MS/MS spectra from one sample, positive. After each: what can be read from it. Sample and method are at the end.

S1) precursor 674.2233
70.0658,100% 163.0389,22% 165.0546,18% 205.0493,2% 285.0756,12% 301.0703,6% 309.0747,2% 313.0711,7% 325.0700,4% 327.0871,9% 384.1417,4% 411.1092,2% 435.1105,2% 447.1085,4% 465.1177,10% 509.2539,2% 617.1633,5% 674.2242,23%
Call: No annotation. It comes off at 216 s.

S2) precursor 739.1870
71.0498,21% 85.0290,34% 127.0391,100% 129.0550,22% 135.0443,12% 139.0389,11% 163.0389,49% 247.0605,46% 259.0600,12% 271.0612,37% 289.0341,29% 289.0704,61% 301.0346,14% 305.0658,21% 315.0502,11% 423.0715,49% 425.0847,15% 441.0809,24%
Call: C36H35O17+; most likely C36H34O17 as [M+H]+. No structure assigned. Class: Flavonoids. It comes off at 217 s.
Chance of each structure for C36H34O17 [M+H]+: CC1OC(OC2C(=O)c3c(O)cc(O)c(C4c5c(O)cc(O)cc5OC(c5ccc(O)c(O)c5)C4O)c3OC2c2ccc(O)c(O)c2)C(O)C(O)C1O (in silico) 9% | CC1OC(OC2C(c3ccc(O)c(O)c3)Oc3cc(O)cc(O)c3C2c2c(O)cc(O)c3c2OC(c2ccc(O)c(O)c2)C(O)C3=O)C(O)C(O)C1O (in silico) 4% | other 87%
Peak formulas, by exact mass: 441.0809 C22H17O10+ | 423.0715 C22H15O9+ | 315.0502 C16H11O7+ | 305.0658 C15H13O7+ | 301.0346 C15H9O7+ | 289.0704 C15H13O6+ | 289.0341 C14H9O7+ | 271.0612 C15H11O5+ | 259.0600 C14H11O5+ | 247.0605 C13H11O5+ | 163.0389 C9H7O3+ | 139.0389 C7H7O3+ | 135.0443 C8H7O2+ | 129.0550 C6H9O3+ | 127.0391 C6H7O3+ | 85.0290 C4H5O2+ | 71.0498 C4H7O+

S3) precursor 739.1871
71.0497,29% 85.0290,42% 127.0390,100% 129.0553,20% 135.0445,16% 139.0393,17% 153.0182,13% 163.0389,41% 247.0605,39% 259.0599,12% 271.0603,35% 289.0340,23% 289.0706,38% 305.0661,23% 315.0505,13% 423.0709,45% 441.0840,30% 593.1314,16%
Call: C36H35O17+; most likely C36H34O17 as [M+H]+. No structure assigned. Class: Flavonoids. It comes off at 218 s.
Chance of each structure for C36H34O17 [M+H]+: CC1OC(OC2C(=O)c3c(O)cc(O)c(C4c5c(O)cc(O)cc5OC(c5ccc(O)c(O)c5)C4O)c3OC2c2ccc(O)c(O)c2)C(O)C(O)C1O (in silico) 9% | CC1OC(OC2C(c3ccc(O)c(O)c3)Oc3cc(O)cc(O)c3C2c2c(O)cc(O)c3c2OC(c2ccc(O)c(O)c2)C(O)C3=O)C(O)C(O)C1O (in silico) 4% | other 87%
Peak formulas, by exact mass: 593.1314 C30H25O13+ | 423.0709 C22H15O9+ | 315.0505 C16H11O7+ | 305.0661 C15H13O7+ | 289.0706 C15H13O6+ | 289.0340 C14H9O7+ | 271.0603 C15H11O5+ | 259.0599 C14H11O5+ | 247.0605 C13H11O5+ | 163.0389 C9H7O3+ | 153.0182 C7H5O4+ | 139.0393 C7H7O3+ | 135.0445 C8H7O2+ | 129.0553 C6H9O3+ | 127.0390 C6H7O3+ | 85.0290 C4H5O2+ | 71.0497 C4H7O+

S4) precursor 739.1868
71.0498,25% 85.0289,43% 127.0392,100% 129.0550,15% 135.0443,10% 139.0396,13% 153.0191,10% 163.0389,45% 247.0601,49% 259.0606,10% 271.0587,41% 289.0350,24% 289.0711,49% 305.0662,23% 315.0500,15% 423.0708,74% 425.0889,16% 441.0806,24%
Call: C36H35O17+; most likely C36H34O17 as [M+H]+. No structure assigned. Class: Flavonoids. It comes off at 220 s.
Chance of each structure for C36H34O17 [M+H]+: CC1OC(OC2C(=O)c3c(O)cc(O)c(C4c5c(O)cc(O)cc5OC(c5ccc(O)c(O)c5)C4O)c3OC2c2ccc(O)c(O)c2)C(O)C(O)C1O (in silico) 9% | CC1OC(OC2C(c3ccc(O)c(O)c3)Oc3cc(O)cc(O)c3C2c2c(O)cc(O)c3c2OC(c2ccc(O)c(O)c2)C(O)C3=O)C(O)C(O)C1O (in silico) 4% | other 87%
Peak formulas, by exact mass: 441.0806 C22H17O10+ | 423.0708 C22H15O9+ | 315.0500 C16H11O7+ | 305.0662 C15H13O7+ | 289.0711 C15H13O6+ | 289.0350 C14H9O7+ | 259.0606 C14H11O5+ | 247.0601 C13H11O5+ | 163.0389 C9H7O3+ | 153.0191 C7H5O4+ | 139.0396 C7H7O3+ | 135.0443 C8H7O2+ | 129.0550 C6H9O3+ | 127.0392 C6H7O3+ | 85.0289 C4H5O2+ | 71.0498 C4H7O+

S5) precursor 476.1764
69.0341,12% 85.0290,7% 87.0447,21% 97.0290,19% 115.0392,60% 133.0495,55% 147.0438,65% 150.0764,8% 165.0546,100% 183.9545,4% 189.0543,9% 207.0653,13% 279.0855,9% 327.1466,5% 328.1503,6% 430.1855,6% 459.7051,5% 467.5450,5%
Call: C20H30NO12+; most likely C20H26O12 as [M+NH4]+. No structure assigned. It comes off at 220 s.
Chance of each structure for C20H26O12 [M+NH4]+: p-Coumaric acid 4-[apiosyl-(1->2)-glucoside], O=C(O)C=Cc1ccc(OC2OC(CO)C(O)C(O)C2OC2OCC(O)(CO)C2O)cc1 12% | O=C(O)C=Cc1ccc(OC2OC(COC3OCC(O)(CO)C3O)C(O)C(O)C2O)cc1 (in silico) 6% | O=C(C=Cc1ccc(O)cc1)OC1OC(COC2OCC(O)(CO)C2O)C(O)C(O)C1O (in silico) 3% | O=C(O)C=Cc1ccccc1OC1OC(COC2OCC(O)(CO)C2O)C(O)C(O)C1O (in silico) 3% | other 76%
Peak formulas, by exact mass: 279.0855 C14H15O6+ | 207.0653 C11H11O4+ | 189.0543 C11H9O3+ | 165.0546 C9H9O3+ | 150.0764 C5H12NO4+ | 147.0438 C9H7O2+ | 133.0495 C5H9O4+ | 115.0392 C5H7O3+ | 97.0290 C5H5O2+ | 87.0447 C4H7O2+ | 85.0290 C4H5O2+ | 69.0341 C4H5O+

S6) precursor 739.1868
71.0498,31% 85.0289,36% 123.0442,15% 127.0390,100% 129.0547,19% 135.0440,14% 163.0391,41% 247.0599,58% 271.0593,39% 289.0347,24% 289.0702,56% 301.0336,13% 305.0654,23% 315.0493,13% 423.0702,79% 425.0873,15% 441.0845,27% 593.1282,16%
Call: C36H35O17+; most likely C36H34O17 as [M+H]+. No structure assigned. Class: Flavonoids. It comes off at 221 s.
Chance of each structure for C36H34O17 [M+H]+: CC1OC(OC2C(=O)c3c(O)cc(O)c(C4c5c(O)cc(O)cc5OC(c5ccc(O)c(O)c5)C4O)c3OC2c2ccc(O)c(O)c2)C(O)C(O)C1O (in silico) 9% | CC1OC(OC2C(c3ccc(O)c(O)c3)Oc3cc(O)cc(O)c3C2c2c(O)cc(O)c3c2OC(c2ccc(O)c(O)c2)C(O)C3=O)C(O)C(O)C1O (in silico) 4% | other 87%
Peak formulas, by exact mass: 593.1282 C30H25O13+ | 425.0873 C22H17O9+ | 423.0702 C22H15O9+ | 315.0493 C16H11O7+ | 305.0654 C15H13O7+ | 301.0336 C15H9O7+ | 289.0702 C15H13O6+ | 289.0347 C14H9O7+ | 271.0593 C15H11O5+ | 247.0599 C13H11O5+ | 163.0391 C9H7O3+ | 135.0440 C8H7O2+ | 129.0547 C6H9O3+ | 127.0390 C6H7O3+ | 123.0442 C7H7O2+ | 85.0289 C4H5O2+ | 71.0498 C4H7O+

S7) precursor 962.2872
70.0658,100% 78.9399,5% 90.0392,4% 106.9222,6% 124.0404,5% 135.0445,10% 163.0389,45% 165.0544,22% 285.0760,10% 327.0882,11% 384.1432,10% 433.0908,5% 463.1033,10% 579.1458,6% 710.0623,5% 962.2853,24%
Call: No confident match or formula. It comes off at 221 s.

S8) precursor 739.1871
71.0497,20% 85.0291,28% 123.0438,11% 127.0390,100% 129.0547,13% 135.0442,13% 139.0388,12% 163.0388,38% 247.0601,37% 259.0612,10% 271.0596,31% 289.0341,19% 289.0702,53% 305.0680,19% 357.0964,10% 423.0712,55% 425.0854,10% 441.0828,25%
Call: C36H35O17+; most likely C36H34O17 as [M+H]+. No structure assigned. Class: Flavonoids. It comes off at 222 s.
Chance of each structure for C36H34O17 [M+H]+: CC1OC(OC2C(=O)c3c(O)cc(O)c(C4c5c(O)cc(O)cc5OC(c5ccc(O)c(O)c5)C4O)c3OC2c2ccc(O)c(O)c2)C(O)C(O)C1O (in silico) 9% | CC1OC(OC2C(c3ccc(O)c(O)c3)Oc3cc(O)cc(O)c3C2c2c(O)cc(O)c3c2OC(c2ccc(O)c(O)c2)C(O)C3=O)C(O)C(O)C1O (in silico) 4% | other 87%
Peak formulas, by exact mass: 441.0828 C22H17O10+ | 425.0854 C22H17O9+ | 423.0712 C22H15O9+ | 357.0964 C19H17O7+ | 289.0702 C15H13O6+ | 289.0341 C14H9O7+ | 271.0596 C15H11O5+ | 259.0612 C14H11O5+ | 247.0601 C13H11O5+ | 163.0388 C9H7O3+ | 139.0388 C7H7O3+ | 135.0442 C8H7O2+ | 129.0547 C6H9O3+ | 127.0390 C6H7O3+ | 123.0438 C7H7O2+ | 85.0291 C4H5O2+ | 71.0497 C4H7O+

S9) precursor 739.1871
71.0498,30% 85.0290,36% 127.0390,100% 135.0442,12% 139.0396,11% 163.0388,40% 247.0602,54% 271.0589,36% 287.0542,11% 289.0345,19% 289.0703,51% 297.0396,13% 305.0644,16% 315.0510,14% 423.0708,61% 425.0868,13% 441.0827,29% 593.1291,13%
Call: C36H35O17+; most likely C36H34O17 as [M+H]+. No structure assigned. Class: Flavonoids. It comes off at 223 s.
Chance of each structure for C36H34O17 [M+H]+: CC1OC(OC2C(=O)c3c(O)cc(O)c(C4c5c(O)cc(O)cc5OC(c5ccc(O)c(O)c5)C4O)c3OC2c2ccc(O)c(O)c2)C(O)C(O)C1O (in silico) 9% | CC1OC(OC2C(c3ccc(O)c(O)c3)Oc3cc(O)cc(O)c3C2c2c(O)cc(O)c3c2OC(c2ccc(O)c(O)c2)C(O)C3=O)C(O)C(O)C1O (in silico) 4% | other 87%
Peak formulas, by exact mass: 593.1291 C30H25O13+ | 441.0827 C22H17O10+ | 425.0868 C22H17O9+ | 423.0708 C22H15O9+ | 315.0510 C16H11O7+ | 297.0396 C16H9O6+ | 289.0703 C15H13O6+ | 289.0345 C14H9O7+ | 287.0542 C15H11O6+ | 247.0602 C13H11O5+ | 163.0388 C9H7O3+ | 139.0396 C7H7O3+ | 135.0442 C8H7O2+ | 127.0390 C6H7O3+ | 85.0290 C4H5O2+ | 71.0498 C4H7O+

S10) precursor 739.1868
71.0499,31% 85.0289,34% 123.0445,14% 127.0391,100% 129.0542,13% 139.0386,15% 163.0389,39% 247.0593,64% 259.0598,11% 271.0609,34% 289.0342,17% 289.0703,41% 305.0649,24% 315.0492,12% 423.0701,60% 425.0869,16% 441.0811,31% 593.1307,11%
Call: C36H35O17+; most likely C36H34O17 as [M+H]+. No structure assigned. Class: Flavonoids. It comes off at 225 s.
Chance of each structure for C36H34O17 [M+H]+: CC1OC(OC2C(=O)c3c(O)cc(O)c(C4c5c(O)cc(O)cc5OC(c5ccc(O)c(O)c5)C4O)c3OC2c2ccc(O)c(O)c2)C(O)C(O)C1O (in silico) 9% | CC1OC(OC2C(c3ccc(O)c(O)c3)Oc3cc(O)cc(O)c3C2c2c(O)cc(O)c3c2OC(c2ccc(O)c(O)c2)C(O)C3=O)C(O)C(O)C1O (in silico) 4% | other 87%
Peak formulas, by exact mass: 593.1307 C30H25O13+ | 441.0811 C22H17O10+ | 425.0869 C22H17O9+ | 423.0701 C22H15O9+ | 315.0492 C16H11O7+ | 305.0649 C15H13O7+ | 289.0703 C15H13O6+ | 289.0342 C14H9O7+ | 271.0609 C15H11O5+ | 259.0598 C14H11O5+ | 163.0389 C9H7O3+ | 139.0386 C7H7O3+ | 129.0542 C6H9O3+ | 127.0391 C6H7O3+ | 123.0445 C7H7O2+ | 85.0289 C4H5O2+ | 71.0499 C4H7O+

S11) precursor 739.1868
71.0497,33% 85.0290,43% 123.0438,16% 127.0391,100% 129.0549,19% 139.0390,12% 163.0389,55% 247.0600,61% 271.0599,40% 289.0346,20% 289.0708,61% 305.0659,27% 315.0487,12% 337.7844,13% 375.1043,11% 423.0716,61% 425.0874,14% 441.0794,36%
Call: C36H35O17+; most likely C36H34O17 as [M+H]+. No structure assigned. Class: Flavonoids. It comes off at 226 s.
Chance of each structure for C36H34O17 [M+H]+: CC1OC(OC2C(=O)c3c(O)cc(O)c(C4c5c(O)cc(O)cc5OC(c5ccc(O)c(O)c5)C4O)c3OC2c2ccc(O)c(O)c2)C(O)C(O)C1O (in silico) 9% | CC1OC(OC2C(c3ccc(O)c(O)c3)Oc3cc(O)cc(O)c3C2c2c(O)cc(O)c3c2OC(c2ccc(O)c(O)c2)C(O)C3=O)C(O)C(O)C1O (in silico) 4% | other 87%
Peak formulas, by exact mass: 425.0874 C22H17O9+ | 423.0716 C22H15O9+ | 305.0659 C15H13O7+ | 289.0708 C15H13O6+ | 289.0346 C14H9O7+ | 271.0599 C15H11O5+ | 247.0600 C13H11O5+ | 163.0389 C9H7O3+ | 139.0390 C7H7O3+ | 129.0549 C6H9O3+ | 127.0391 C6H7O3+ | 123.0438 C7H7O2+ | 85.0290 C4H5O2+ | 71.0497 C4H7O+

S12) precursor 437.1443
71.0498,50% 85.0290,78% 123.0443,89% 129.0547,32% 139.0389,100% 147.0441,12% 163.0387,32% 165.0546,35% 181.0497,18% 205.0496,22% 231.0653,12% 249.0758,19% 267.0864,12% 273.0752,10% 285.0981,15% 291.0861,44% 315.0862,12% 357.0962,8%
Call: C21H25O10+; most likely C21H24O10 as [M+H]+. No structure assigned. Class: Flavonoids. It comes off at 232 s.
Chance of each structure for C21H24O10 [M+H]+: epicatechin-3-O-rhamnoside, CC1OC(OC2Cc3c(O)cc(O)cc3OC2c2ccc(O)c(O)c2)C(O)C(O)C1O 48% | Catechin 7-O-rhamnopyranoside, CC1OC(Oc2cc(O)c3c(c2)OC(c2ccc(O)c(O)c2)C(O)C3)C(O)C(O)C1O 4% | other 48%
Peak formulas, by exact mass: 357.0962 C19H17O7+ | 315.0862 C17H15O6+ | 291.0861 C15H15O6+ | 285.0981 C13H17O7+ | 273.0752 C15H13O5+ | 267.0864 C13H15O6+ | 249.0758 C13H13O5+ | 231.0653 C13H11O4+ | 205.0496 C11H9O4+ | 181.0497 C9H9O4+ | 165.0546 C9H9O3+ | 163.0387 C9H7O3+ | 147.0441 C9H7O2+ | 139.0389 C7H7O3+ | 129.0547 C6H9O3+ | 123.0443 C7H7O2+ | 85.0290 C4H5O2+ | 71.0498 C4H7O+

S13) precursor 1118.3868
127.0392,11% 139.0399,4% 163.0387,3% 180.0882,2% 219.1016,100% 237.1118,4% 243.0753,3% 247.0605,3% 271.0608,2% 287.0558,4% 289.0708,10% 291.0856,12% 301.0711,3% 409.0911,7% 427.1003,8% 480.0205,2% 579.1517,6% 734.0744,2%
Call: Unknown. It comes off at 233 s.

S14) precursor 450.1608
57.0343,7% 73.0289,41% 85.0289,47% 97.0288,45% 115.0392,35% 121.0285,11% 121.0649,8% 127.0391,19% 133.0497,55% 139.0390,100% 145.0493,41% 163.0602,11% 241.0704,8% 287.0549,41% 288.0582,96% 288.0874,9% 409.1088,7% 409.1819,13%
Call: C18H28NO12+; most likely C18H24O12 as [M+NH4]+. No structure assigned. Class: Organooxygen compounds. It comes off at 235 s.
Chance of each structure for C18H24O12 [M+NH4]+: O=C(O)c1ccccc1OC1OC(COC2OCC(O)C(O)C2O)C(O)C(O)C1O (in silico) 5% | O=C(O)c1ccc(OC2OC(COC3OCC(O)C(O)C3O)C(O)C(O)C2O)cc1 (in silico) 4% | O=C(OC1OC(COC2OCC(O)C(O)C2O)C(O)C(O)C1O)c1ccc(O)cc1 (in silico) 3% | O=C(OC1OC(COC2OCC(O)C(O)C2O)C(O)C(O)C1O)c1ccccc1O (in silico) 3% | other 85%
Peak formulas, by exact mass: 288.0874 C15H14NO5+ | 287.0549 C15H11O6+ | 241.0704 C11H13O6+ | 163.0602 C6H11O5+ | 145.0493 C6H9O4+ | 139.0390 C7H7O3+ | 133.0497 C5H9O4+ | 127.0391 C6H7O3+ | 121.0649 C8H9O+ | 121.0285 C7H5O2+ | 115.0392 C5H7O3+ | 97.0288 C5H5O2+ | 85.0289 C4H5O2+ | 73.0289 C3H5O2+ | 57.0343 C3H5O+

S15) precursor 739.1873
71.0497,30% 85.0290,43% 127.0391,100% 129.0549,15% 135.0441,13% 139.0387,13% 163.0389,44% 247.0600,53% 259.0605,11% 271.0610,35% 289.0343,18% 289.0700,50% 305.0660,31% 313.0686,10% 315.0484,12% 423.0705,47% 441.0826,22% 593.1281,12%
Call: C36H35O17+; most likely C36H34O17 as [M+H]+. No structure assigned. Class: Flavonoids. It comes off at 237 s.
Chance of each structure for C36H34O17 [M+H]+: CC1OC(OC2C(=O)c3c(O)cc(O)c(C4c5c(O)cc(O)cc5OC(c5ccc(O)c(O)c5)C4O)c3OC2c2ccc(O)c(O)c2)C(O)C(O)C1O (in silico) 9% | CC1OC(OC2C(c3ccc(O)c(O)c3)Oc3cc(O)cc(O)c3C2c2c(O)cc(O)c3c2OC(c2ccc(O)c(O)c2)C(O)C3=O)C(O)C(O)C1O (in silico) 4% | other 87%
Peak formulas, by exact mass: 593.1281 C30H25O13+ | 441.0826 C22H17O10+ | 423.0705 C22H15O9+ | 305.0660 C15H13O7+ | 289.0700 C15H13O6+ | 289.0343 C14H9O7+ | 271.0610 C15H11O5+ | 259.0605 C14H11O5+ | 247.0600 C13H11O5+ | 163.0389 C9H7O3+ | 139.0387 C7H7O3+ | 135.0441 C8H7O2+ | 129.0549 C6H9O3+ | 127.0391 C6H7O3+ | 85.0290 C4H5O2+ | 71.0497 C4H7O+

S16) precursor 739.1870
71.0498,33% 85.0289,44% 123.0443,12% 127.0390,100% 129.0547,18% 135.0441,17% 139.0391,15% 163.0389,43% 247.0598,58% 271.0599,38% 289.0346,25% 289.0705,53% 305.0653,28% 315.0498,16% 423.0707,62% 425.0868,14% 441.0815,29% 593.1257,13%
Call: C36H35O17+; most likely C36H34O17 as [M+H]+. No structure assigned. Class: Flavonoids. It comes off at 238 s.
Chance of each structure for C36H34O17 [M+H]+: CC1OC(OC2C(=O)c3c(O)cc(O)c(C4c5c(O)cc(O)cc5OC(c5ccc(O)c(O)c5)C4O)c3OC2c2ccc(O)c(O)c2)C(O)C(O)C1O (in silico) 9% | CC1OC(OC2C(c3ccc(O)c(O)c3)Oc3cc(O)cc(O)c3C2c2c(O)cc(O)c3c2OC(c2ccc(O)c(O)c2)C(O)C3=O)C(O)C(O)C1O (in silico) 4% | other 87%
Peak formulas, by exact mass: 441.0815 C22H17O10+ | 425.0868 C22H17O9+ | 423.0707 C22H15O9+ | 315.0498 C16H11O7+ | 305.0653 C15H13O7+ | 289.0705 C15H13O6+ | 289.0346 C14H9O7+ | 271.0599 C15H11O5+ | 247.0598 C13H11O5+ | 163.0389 C9H7O3+ | 139.0391 C7H7O3+ | 135.0441 C8H7O2+ | 129.0547 C6H9O3+ | 127.0390 C6H7O3+ | 123.0443 C7H7O2+ | 85.0289 C4H5O2+ | 71.0498 C4H7O+

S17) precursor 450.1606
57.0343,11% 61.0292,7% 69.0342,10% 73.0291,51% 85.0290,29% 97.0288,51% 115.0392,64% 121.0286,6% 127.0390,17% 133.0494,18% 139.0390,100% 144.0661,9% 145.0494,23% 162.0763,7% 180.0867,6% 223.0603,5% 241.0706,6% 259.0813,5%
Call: C18H28NO12+; most likely C18H24O12 as [M+NH4]+. No structure assigned. Class: Organooxygen compounds. It comes off at 240 s.
Chance of each structure for C18H24O12 [M+NH4]+: O=C(O)c1ccccc1OC1OC(COC2OCC(O)C(O)C2O)C(O)C(O)C1O (in silico) 5% | O=C(O)c1ccc(OC2OC(COC3OCC(O)C(O)C3O)C(O)C(O)C2O)cc1 (in silico) 4% | O=C(OC1OC(COC2OCC(O)C(O)C2O)C(O)C(O)C1O)c1ccc(O)cc1 (in silico) 3% | O=C(OC1OC(COC2OCC(O)C(O)C2O)C(O)C(O)C1O)c1ccccc1O (in silico) 3% | other 85%
Peak formulas, by exact mass: 259.0813 C11H15O7+ | 241.0706 C11H13O6+ | 223.0603 C11H11O5+ | 180.0867 C6H14NO5+ | 162.0763 C6H12NO4+ | 145.0494 C6H9O4+ | 139.0390 C7H7O3+ | 133.0494 C5H9O4+ | 127.0390 C6H7O3+ | 121.0286 C7H5O2+ | 115.0392 C5H7O3+ | 97.0288 C5H5O2+ | 85.0290 C4H5O2+ | 73.0291 C3H5O2+ | 69.0342 C4H5O+ | 61.0292 C2H5O2+ | 57.0343 C3H5O+

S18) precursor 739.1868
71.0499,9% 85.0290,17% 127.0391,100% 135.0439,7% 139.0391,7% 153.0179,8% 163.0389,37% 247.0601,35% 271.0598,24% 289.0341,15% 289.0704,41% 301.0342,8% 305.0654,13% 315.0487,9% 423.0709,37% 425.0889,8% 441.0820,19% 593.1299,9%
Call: C36H35O17+; most likely C36H34O17 as [M+H]+. No structure assigned. Class: Flavonoids. It comes off at 240 s.
Chance of each structure for C36H34O17 [M+H]+: CC1OC(OC2C(=O)c3c(O)cc(O)c(C4c5c(O)cc(O)cc5OC(c5ccc(O)c(O)c5)C4O)c3OC2c2ccc(O)c(O)c2)C(O)C(O)C1O (in silico) 9% | CC1OC(OC2C(c3ccc(O)c(O)c3)Oc3cc(O)cc(O)c3C2c2c(O)cc(O)c3c2OC(c2ccc(O)c(O)c2)C(O)C3=O)C(O)C(O)C1O (in silico) 4% | other 87%
Peak formulas, by exact mass: 593.1299 C30H25O13+ | 441.0820 C22H17O10+ | 423.0709 C22H15O9+ | 305.0654 C15H13O7+ | 301.0342 C15H9O7+ | 289.0704 C15H13O6+ | 289.0341 C14H9O7+ | 271.0598 C15H11O5+ | 247.0601 C13H11O5+ | 163.0389 C9H7O3+ | 153.0179 C7H5O4+ | 139.0391 C7H7O3+ | 135.0439 C8H7O2+ | 127.0391 C6H7O3+ | 85.0290 C4H5O2+ | 71.0499 C4H7O+

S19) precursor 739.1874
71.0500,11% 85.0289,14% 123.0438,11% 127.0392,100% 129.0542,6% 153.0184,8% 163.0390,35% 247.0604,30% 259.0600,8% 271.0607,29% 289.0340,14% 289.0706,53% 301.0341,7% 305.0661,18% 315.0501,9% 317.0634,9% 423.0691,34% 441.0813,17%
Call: C36H35O17+; most likely C36H34O17 as [M+H]+. No structure assigned. Class: Flavonoids. It comes off at 241 s.
Chance of each structure for C36H34O17 [M+H]+: CC1OC(OC2C(=O)c3c(O)cc(O)c(C4c5c(O)cc(O)cc5OC(c5ccc(O)c(O)c5)C4O)c3OC2c2ccc(O)c(O)c2)C(O)C(O)C1O (in silico) 9% | CC1OC(OC2C(c3ccc(O)c(O)c3)Oc3cc(O)cc(O)c3C2c2c(O)cc(O)c3c2OC(c2ccc(O)c(O)c2)C(O)C3=O)C(O)C(O)C1O (in silico) 4% | other 87%
Peak formulas, by exact mass: 441.0813 C22H17O10+ | 315.0501 C16H11O7+ | 305.0661 C15H13O7+ | 301.0341 C15H9O7+ | 289.0706 C15H13O6+ | 289.0340 C14H9O7+ | 271.0607 C15H11O5+ | 259.0600 C14H11O5+ | 247.0604 C13H11O5+ | 163.0390 C9H7O3+ | 153.0184 C7H5O4+ | 129.0542 C6H9O3+ | 127.0392 C6H7O3+ | 123.0438 C7H7O2+ | 85.0289 C4H5O2+ | 71.0500 C4H7O+

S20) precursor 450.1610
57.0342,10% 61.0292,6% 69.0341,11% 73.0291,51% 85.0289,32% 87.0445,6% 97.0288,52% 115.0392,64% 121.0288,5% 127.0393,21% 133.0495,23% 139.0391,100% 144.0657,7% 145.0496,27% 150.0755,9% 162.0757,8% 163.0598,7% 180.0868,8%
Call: C18H28NO12+; most likely C18H24O12 as [M+NH4]+. No structure assigned. Class: Organooxygen compounds. It comes off at 242 s.
Chance of each structure for C18H24O12 [M+NH4]+: O=C(O)c1ccccc1OC1OC(COC2OCC(O)C(O)C2O)C(O)C(O)C1O (in silico) 5% | O=C(O)c1ccc(OC2OC(COC3OCC(O)C(O)C3O)C(O)C(O)C2O)cc1 (in silico) 4% | O=C(OC1OC(COC2OCC(O)C(O)C2O)C(O)C(O)C1O)c1ccc(O)cc1 (in silico) 3% | O=C(OC1OC(COC2OCC(O)C(O)C2O)C(O)C(O)C1O)c1ccccc1O (in silico) 3% | other 85%
Peak formulas, by exact mass: 180.0868 C6H14NO5+ | 163.0598 C6H11O5+ | 162.0757 C6H12NO4+ | 150.0755 C5H12NO4+ | 145.0496 C6H9O4+ | 139.0391 C7H7O3+ | 133.0495 C5H9O4+ | 127.0393 C6H7O3+ | 121.0288 C7H5O2+ | 115.0392 C5H7O3+ | 97.0288 C5H5O2+ | 87.0445 C4H7O2+ | 85.0289 C4H5O2+ | 73.0291 C3H5O2+ | 69.0341 C4H5O+ | 61.0292 C2H5O2+ | 57.0342 C3H5O+

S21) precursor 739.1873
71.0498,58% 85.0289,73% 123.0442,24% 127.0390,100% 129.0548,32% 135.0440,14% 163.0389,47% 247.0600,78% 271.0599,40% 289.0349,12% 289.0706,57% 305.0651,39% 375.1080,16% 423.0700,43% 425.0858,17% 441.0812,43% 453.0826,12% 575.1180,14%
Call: C36H35O17+; most likely C36H34O17 as [M+H]+. No structure assigned. Class: Flavonoids. It comes off at 248 s.
Chance of each structure for C36H34O17 [M+H]+: CC1OC(OC2C(=O)c3c(O)cc(O)c(C4c5c(O)cc(O)cc5OC(c5ccc(O)c(O)c5)C4O)c3OC2c2ccc(O)c(O)c2)C(O)C(O)C1O (in silico) 9% | CC1OC(OC2C(c3ccc(O)c(O)c3)Oc3cc(O)cc(O)c3C2c2c(O)cc(O)c3c2OC(c2ccc(O)c(O)c2)C(O)C3=O)C(O)C(O)C1O (in silico) 4% | other 87%
Peak formulas, by exact mass: 575.1180 C30H23O12+ | 453.0826 C23H17O10+ | 441.0812 C22H17O10+ | 425.0858 C22H17O9+ | 423.0700 C22H15O9+ | 375.1080 C19H19O8+ | 305.0651 C15H13O7+ | 289.0706 C15H13O6+ | 289.0349 C14H9O7+ | 271.0599 C15H11O5+ | 247.0600 C13H11O5+ | 163.0389 C9H7O3+ | 135.0440 C8H7O2+ | 129.0548 C6H9O3+ | 127.0390 C6H7O3+ | 123.0442 C7H7O2+ | 85.0289 C4H5O2+ | 71.0498 C4H7O+

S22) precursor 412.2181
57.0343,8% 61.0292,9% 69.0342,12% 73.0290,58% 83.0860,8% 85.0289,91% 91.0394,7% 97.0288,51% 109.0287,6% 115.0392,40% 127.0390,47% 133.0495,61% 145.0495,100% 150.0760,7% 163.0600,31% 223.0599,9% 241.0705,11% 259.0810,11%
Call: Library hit: 3-Hexenylvicianoside; C17H30O10; [M+NH4]+; CCC=CCCOC1OC(COC2OCC(O)C(O)C2O)C(O)C(O)C1O. A positional isomer or stereoisomer could give the same spectrum. Class: Lipids and lipid-like molecules / Fatty Acyls. It comes off at 250 s.
Peak formulas, by exact mass: 223.0599 C11H11O5+ | 163.0600 C6H11O5+ | 150.0760 C5H12NO4+ | 145.0495 C6H9O4+ | 133.0495 C5H9O4+ | 127.0390 C6H7O3+ | 115.0392 C5H7O3+ | 109.0287 C6H5O2+ | 97.0288 C5H5O2+ | 91.0394 C3H7O3+ | 85.0289 C4H5O2+ | 83.0860 C6H11+ | 73.0290 C3H5O2+ | 69.0342 C4H5O+ | 61.0292 C2H5O2+ | 57.0343 C3H5O+

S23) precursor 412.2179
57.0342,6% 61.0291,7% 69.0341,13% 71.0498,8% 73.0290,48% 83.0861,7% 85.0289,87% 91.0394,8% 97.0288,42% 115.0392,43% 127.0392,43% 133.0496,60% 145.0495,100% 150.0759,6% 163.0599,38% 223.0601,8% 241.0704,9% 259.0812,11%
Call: [M+NH4]+, C17H30O10, CCC=CCCOC1OC(COC2OCC(O)C(O)C2O)C(O)C(O)C1O, 3-Hexenylvicianoside [level 2] Regioisomers cannot be ruled out by MS2. Class: Lipids and lipid-like molecules > Fatty Acyls. It comes off at 251 s.
Peak formulas, by exact mass: 223.0601 C11H11O5+ | 163.0599 C6H11O5+ | 150.0759 C5H12NO4+ | 145.0495 C6H9O4+ | 133.0496 C5H9O4+ | 127.0392 C6H7O3+ | 115.0392 C5H7O3+ | 97.0288 C5H5O2+ | 91.0394 C3H7O3+ | 85.0289 C4H5O2+ | 83.0861 C6H11+ | 73.0290 C3H5O2+ | 71.0498 C4H7O+ | 69.0341 C4H5O+ | 61.0291 C2H5O2+ | 57.0342 C3H5O+

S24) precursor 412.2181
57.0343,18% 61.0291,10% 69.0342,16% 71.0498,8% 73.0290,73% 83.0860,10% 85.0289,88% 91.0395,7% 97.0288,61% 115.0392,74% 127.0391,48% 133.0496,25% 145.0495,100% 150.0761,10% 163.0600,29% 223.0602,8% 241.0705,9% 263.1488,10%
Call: Putatively 3-Hexenylvicianoside (C17H30O10, [M+NH4]+): CCC=CCCOC1OC(COC2OCC(O)C(O)C2O)C(O)C(O)C1O Stereochemistry is not determined. Class: Lipids and lipid-like molecules / Fatty Acyls. It comes off at 255 s.
Peak formulas, by exact mass: 263.1488 C12H23O6+ | 223.0602 C11H11O5+ | 163.0600 C6H11O5+ | 150.0761 C5H12NO4+ | 145.0495 C6H9O4+ | 133.0496 C5H9O4+ | 127.0391 C6H7O3+ | 115.0392 C5H7O3+ | 97.0288 C5H5O2+ | 91.0395 C3H7O3+ | 85.0289 C4H5O2+ | 83.0860 C6H11+ | 73.0290 C3H5O2+ | 71.0498 C4H7O+ | 69.0342 C4H5O+ | 61.0291 C2H5O2+ | 57.0343 C3H5O+

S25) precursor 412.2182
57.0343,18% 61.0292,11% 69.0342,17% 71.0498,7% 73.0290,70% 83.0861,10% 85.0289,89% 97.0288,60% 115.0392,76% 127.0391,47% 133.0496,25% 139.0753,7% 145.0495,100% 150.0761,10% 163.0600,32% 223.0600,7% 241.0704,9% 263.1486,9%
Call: Putatively 3-Hexenylvicianoside (C17H30O10, [M+NH4]+): OC1C(O)COC(OCC2OC(OCCC=CCC)C(O)C(O)C2O)C1O Regioisomers cannot be ruled out by MS2. Compound class: Lipids and lipid-like molecules / Fatty Acyls. It comes off at 256 s.
Peak formulas, by exact mass: 263.1486 C12H23O6+ | 223.0600 C11H11O5+ | 163.0600 C6H11O5+ | 150.0761 C5H12NO4+ | 145.0495 C6H9O4+ | 139.0753 C8H11O2+ | 133.0496 C5H9O4+ | 127.0391 C6H7O3+ | 115.0392 C5H7O3+ | 97.0288 C5H5O2+ | 85.0289 C4H5O2+ | 83.0861 C6H11+ | 73.0290 C3H5O2+ | 71.0498 C4H7O+ | 69.0342 C4H5O+ | 61.0292 C2H5O2+ | 57.0343 C3H5O+

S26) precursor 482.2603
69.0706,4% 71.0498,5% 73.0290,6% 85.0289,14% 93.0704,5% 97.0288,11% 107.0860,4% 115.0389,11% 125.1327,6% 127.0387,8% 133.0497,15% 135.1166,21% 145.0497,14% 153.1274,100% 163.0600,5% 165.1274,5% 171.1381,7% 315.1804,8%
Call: C21H40NO11+; most likely C21H36O11 as [M+NH4]+. No structure assigned. It comes off at 256 s.
Chance of each structure for C21H36O11 [M+NH4]+: C=CC1(C)CCC(C(C)(C)OC2OC(COC3OCC(O)(CO)C3O)C(O)C(O)C2O)O1 13% | CC1(C)C2CCC(O)(COC3OC(COC4OCC(O)(CO)C4O)C(O)C(O)C3O)C1C2 4% | CC1(C)OC2(C)CCC1CC2OC1OC(COC2OCC(O)(CO)C2O)C(O)C(O)C1O 4% | Linalool oxide D 3-[apiosyl-(1->6)-glucoside], C=CC1(C)CCC(OC2OC(COC3OCC(O)(CO)C3O)C(O)C(O)C2O)C(C)(C)O1 4% | other 75%
Peak formulas, by exact mass: 315.1804 C16H27O6+ | 171.1381 C10H19O2+ | 165.1274 C11H17O+ | 163.0600 C6H11O5+ | 153.1274 C10H17O+ | 145.0497 C6H9O4+ | 135.1166 C10H15+ | 133.0497 C5H9O4+ | 127.0387 C6H7O3+ | 125.1327 C9H17+ | 115.0389 C5H7O3+ | 107.0860 C8H11+ | 97.0288 C5H5O2+ | 93.0704 C7H9+ | 85.0289 C4H5O2+ | 73.0290 C3H5O2+ | 71.0498 C4H7O+

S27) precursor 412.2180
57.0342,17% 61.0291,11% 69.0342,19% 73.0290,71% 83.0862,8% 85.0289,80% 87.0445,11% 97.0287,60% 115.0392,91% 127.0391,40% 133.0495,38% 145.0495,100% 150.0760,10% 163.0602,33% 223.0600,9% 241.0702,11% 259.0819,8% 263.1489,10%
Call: Putatively 3-Hexenylvicianoside (C17H30O10, [M+NH4]+): CCC=CCCOC1OC(COC2OCC(O)C(O)C2O)C(O)C(O)C1O Regioisomers cannot be ruled out by MS2. Compound class: Lipids and lipid-like molecules / Fatty Acyls. It comes off at 257 s.
Peak formulas, by exact mass: 263.1489 C12H23O6+ | 223.0600 C11H11O5+ | 163.0602 C6H11O5+ | 150.0760 C5H12NO4+ | 145.0495 C6H9O4+ | 133.0495 C5H9O4+ | 127.0391 C6H7O3+ | 115.0392 C5H7O3+ | 97.0287 C5H5O2+ | 85.0289 C4H5O2+ | 83.0862 C6H11+ | 73.0290 C3H5O2+ | 69.0342 C4H5O+ | 61.0291 C2H5O2+ | 57.0342 C3H5O+

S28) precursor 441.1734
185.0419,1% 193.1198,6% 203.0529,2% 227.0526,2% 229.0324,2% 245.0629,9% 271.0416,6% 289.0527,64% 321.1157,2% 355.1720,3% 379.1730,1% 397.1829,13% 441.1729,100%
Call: C19H30NaO10+; most likely C19H30O10 as [M+Na]+. No structure assigned. It comes off at 257 s.
Chance of each structure for C19H30O10 [M+Na]+: CC(C)C1=CC(OC2OC(COC(=O)CC(=O)O)C(O)C(O)C2O)C(C)(O)CC1 17% | C=CC(C)(O)CCC=C(C)COC1OC(COC(=O)CC(=O)O)C(O)C(O)C1O (in silico) 5% | other 78%
Peak formulas, by exact mass: 441.1729 C19H30NaO10+ (precursor) | 397.1829 C18H30NaO8+ | 355.1720 C16H28NaO7+ | 289.0527 C9H14NaO9+ | 271.0416 C9H12NaO8+ | 245.0629 C8H14NaO7+ | 193.1198 C10H18NaO2+

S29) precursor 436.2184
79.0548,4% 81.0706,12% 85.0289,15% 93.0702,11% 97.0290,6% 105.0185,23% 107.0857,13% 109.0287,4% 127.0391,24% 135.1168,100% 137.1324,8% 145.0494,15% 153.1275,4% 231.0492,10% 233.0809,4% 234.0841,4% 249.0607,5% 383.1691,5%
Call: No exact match. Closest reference: 2-(hydroxymethyl)-6-[4-(hydroxymethyl)-1-propan-2-ylcyclohex-3-en-1-yl]oxyoxane-3,4,5-triol, CC(C)C1(OC2OC(CO)C(O)C(O)C2O)CC=C(CO)CC1 ([M+NH4]+ 350.2173), shifted by +86.0004 (+C3H2O3). Likely C19H30O10, observed as [M+NH4]+. The formula is firmer than the structure. It comes off at 258 s.
Peak formulas, by exact mass: 383.1691 C19H27O8+ | 249.0607 C9H13O8+ | 231.0492 C9H11O7+ | 153.1275 C10H17O+ | 145.0494 C6H9O4+ | 137.1324 C10H17+ | 135.1168 C10H15+ | 127.0391 C6H7O3+ | 109.0287 C6H5O2+ | 107.0857 C8H11+ | 97.0290 C5H5O2+ | 93.0702 C7H9+ | 85.0289 C4H5O2+ | 81.0706 C6H9+ | 79.0548 C6H7+

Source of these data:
Organism: Camellia japonica
Mass spectrometer: Orbitrap Fusion
Sample: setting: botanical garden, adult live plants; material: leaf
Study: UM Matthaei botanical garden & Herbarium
